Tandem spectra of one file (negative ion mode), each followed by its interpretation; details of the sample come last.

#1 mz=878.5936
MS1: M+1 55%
    78.9588	59 <O3P->
    92.9278	53
    168.0433	55 <C4H11NO4P->
    214.9785	130
    224.0720	55 <C14H10NO2->
    283.2678	579
    300.9708	59
    327.2328	238 <C22H31O2->
    774.1812	41
    796.5045	50
    818.5721	999 <C47H81NO8P- (C2H4O2 lost)>
    819.5786	212 <C47H82NO8P-•>
    878.5895	104 <precursor>
Best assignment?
C49H85NO10P-; most likely C48H84NO8P as [M+HCOO]-. No structure assigned. Estimated probability 0.99. Retention time: 11.1 min. Collision energy 28.

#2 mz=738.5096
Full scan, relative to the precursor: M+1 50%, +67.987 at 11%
    59.0138	50 <C2H3O2->
    224.1147	60
    237.1710	65 <C11H25O5->
    255.2335	680 <C16H31O2->
    259.2414	69
    279.2319	139
    300.9687	82
    303.2339	999 <C20H31O2->
    629.5587	63
    738.5112	699 <precursor>
What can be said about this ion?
C41H73NO8P-; most likely C41H74NO8P as [M-H]-. No structure assigned. Likely class: Glycerophospholipids. Estimated probability 0.97. Retention time: 11.1 min. Collision energy 28.

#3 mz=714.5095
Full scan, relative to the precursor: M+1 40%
    59.9526	34
    72.9403	31
    78.9586	39
    83.9562	35
    116.1232	29
    255.2328	372 <C16H31O2->
    279.2335	999 <C18H31O2->
    280.2369	73
    300.9606	66
    363.3411	36
    714.5103	345 <precursor>
Identity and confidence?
C39H73NO8P-; most likely C39H74NO8P as [M-H]-. No structure assigned. Estimated probability 0.97. Retention time: 11.1 min. Collision energy 28.

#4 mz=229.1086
    57.0349	234 <C3H5O->
    59.0141	650 <C2H3O2->
    73.0291	225 <C3H5O2->
    87.0089	235 <C3H3O3->
    87.0451	168 <C4H7O2->
    94.8568	145
    116.9297	139
    125.0610	214 <C7H9O2->
    125.0974	320 <C8H13O->
    167.1082	167 <C10H15O2- (CH2O3 lost)>
    167.1445	307
    169.0874	427 <C9H13O3- (C2H4O2 lost)>
    171.1031	213 <C9H15O3- (C2H2O2 lost)>
    183.1403	149
    185.0821	161 <C9H13O4- (C2H4O lost)>
    185.1183	183 <C10H17O3- (CO2 lost)>
    185.1539	140
    205.0502	142
    211.0963	199
    211.1339	358
    217.9878	200
    229.1091	999 <precursor>
Identity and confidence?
Composition C11H17O5-; not identified further. Estimated probability 0.98. Retention time: 11.1 min. Collision energy 28.

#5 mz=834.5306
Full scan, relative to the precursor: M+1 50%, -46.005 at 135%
    78.9586	221 <O3P->
    135.0249	34
    152.9962	430 <C3H6O5P->
    217.9803	73
    283.2651	999 <C18H35O2->
    284.2687	73
    303.2323	48 <C20H31O2->
    372.4492	35
    419.2581	131 <C21H40O6P->
    437.2674	54 <C21H42O7P->
    439.8691	46
    747.4988	151 <C43H72O8P- (C3H5NO2 lost)>
    834.5325	335 <precursor>
Annotation?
Composition C46H77NO10P-; not identified further. Estimated probability 0.98. Retention time: 11.2 min. Collision energy 28.

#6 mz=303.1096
    57.0348	280 <C3H5O->
    59.0141	951 <C2H3O2->
    73.0290	271 <C3H5O2->
    87.0089	999 <C3H3O3->
    112.9858	345
    113.8636	321
    188.0571	239
    217.2241	380
    217.2446	318
    248.8858	269
    257.1025	620 <C12H17O6- (CH2O2 lost)>
    259.2401	393
    303.1085	768 <precursor>
Best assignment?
Composition C13H19O8-; not identified further. Another ion of the same compound would help confirm this. Estimated probability 0.93. Retention time: 11.5 min. Collision energy 28.

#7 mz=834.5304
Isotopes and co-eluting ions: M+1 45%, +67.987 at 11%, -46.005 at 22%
    68.9949	26
    78.9586	297 <O3P->
    96.9702	39
    112.9861	77
    119.1324	22
    152.9962	456 <C3H6O5P->
    185.7909	21
    217.2492	35
    283.2651	999 <C18H35O2->
    284.2684	69
    303.2339	58 <C20H31O2->
    327.2339	49 <C22H31O2->
    419.2608	127 <C28H35O3->
    437.2694	35
    747.5012	168
    766.5373	55
    834.5318	437 <precursor>
Identity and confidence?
[M-H]- of PS 18:0_22:6, C46H78NO10P (rule-based lipid annotation). Retention time: 12.2 min. Collision energy 28.

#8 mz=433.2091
    57.0348	448 <C3H5O->
    61.9879	233
    73.0285	188
    81.9229	192
    87.0086	999 <C3H3O3->
    97.0663	376 <C6H9O->
    99.0454	491 <C5H7O2->
    112.9856	607
    113.0609	345 <C6H9O2->
    143.0713	479 <C7H11O3->
    145.0514	234 <C6H9O4->
    185.0818	320 <C9H13O4->
    300.9568	555
    357.1950	260
    387.2028	526 <C19H31O8- (CH2O2 lost)>
Identity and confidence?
Composition C20H33O10-; not identified further. Estimated probability 0.93. Retention time: 12.3 min. Collision energy 28.

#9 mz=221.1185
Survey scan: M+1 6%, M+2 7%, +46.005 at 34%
    52.9699	84
    69.0337	117 <C4H5O->
    71.0495	195 <C4H7O->
    91.0304	280
    110.0373	122 <C6H6O2-•>
    121.0301	134 <C7H5O2->
    123.0457	112 <C7H7O2- (C6H10O lost)>
    134.0375	139 <C8H6O2-•>
    151.9161	86
    152.0479	999 <C8H8O3-•>
    177.0914	173
    177.1291	111 <C12H17O- (CO2 lost)>
    217.2595	117
    221.1187	527 <precursor>
Identity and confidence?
Composition C13H17O3-; not identified further. Estimated probability 0.99. Retention time: 14.9 min. Collision energy 28.

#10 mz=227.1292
    57.0348	219 <C3H5O->
    59.0141	211 <C2H3O2->
    71.9229	83
    73.0289	164 <C3H5O2->
    83.0502	207 <C5H7O->
    87.0089	172 <C3H3O3->
    97.0659	167 <C6H9O->
    111.0816	75 <C7H11O->
    122.8738	63
    125.0619	143 <C7H9O2->
    125.0980	95 <C8H13O->
    130.9838	151
    158.9786	72
    165.1287	185 <C11H17O- (CH2O3 lost)>
    180.9122	115
    183.1032	186 <C10H15O3- (C2H4O lost)>
    183.1387	483 <C11H19O2- (CO2 lost)>
    183.1753	212
    199.1342	704 <C11H19O3- (CO lost)>
    209.1188	235 <C12H17O3- (H2O lost)>
    227.1292	999 <precursor>
What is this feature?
Composition C12H19O4-; not identified further. Estimated probability 1.00. Retention time: 14.9 min. Collision energy 28.

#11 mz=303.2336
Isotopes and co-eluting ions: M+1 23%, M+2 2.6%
    57.0349	9 <C3H5O->
    59.0141	68 <C2H3O2->
    71.0129	9
    87.0084	6
    97.0661	9 <C6H9O->
    122.0649	5
    169.8591	6
    177.0925	7 <C11H13O2->
    197.1583	6
    200.9122	6
    205.1962	23 <C15H25- (C5H6O2 lost)>
    215.0107	6
    215.0321	16
    257.1017	7
    259.2433	85 <C19H31- (CO2 lost)>
    280.7187	6
    285.2229	11 <C20H29O- (H2O lost)>
    300.9676	11
    303.2338	999 <precursor>
What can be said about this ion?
C20H31O2-; most likely C20H32O2 as [M-H]-. No structure assigned. Estimated probability 0.92. Retention time: 14.9 min. Collision energy 28.

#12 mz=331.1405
    59.0143	999 <C2H3O2->
    99.0454	910 <C5H7O2->
    153.9023	483
    169.0861	582
    300.9579	710
Identity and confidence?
Composition C15H23O8-; not identified further. Estimated probability 0.94. Retention time: 14.9 min. Collision energy 28.

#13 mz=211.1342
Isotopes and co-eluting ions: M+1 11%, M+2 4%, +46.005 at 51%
    57.0347	54 <C3H5O->
    59.0140	36 <C2H3O2->
    64.9699	39
    148.1133	44
    149.0967	32 <C10H13O- (C2H6O2 lost)>
    165.1289	27 <C11H17O- (CH2O2 lost)>
    167.1082	96 <C10H15O2- (C2H4O lost)>
    167.1441	79 <C11H19O- (CO2 lost)>
    183.1388	90 <C11H19O2- (CO lost)>
    193.1237	52 <C12H17O2- (H2O lost)>
    211.1341	999 <precursor>
Identity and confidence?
Composition C12H19O3-; not identified further. Estimated probability 1.00. Retention time: 15.0 min. Collision energy 28.

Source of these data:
Organism: Mus musculus
Mass spectrometer: Thermo Q Exactive HF hybrid Orbitrap
Medium: standard chow diet
Material: liver
Data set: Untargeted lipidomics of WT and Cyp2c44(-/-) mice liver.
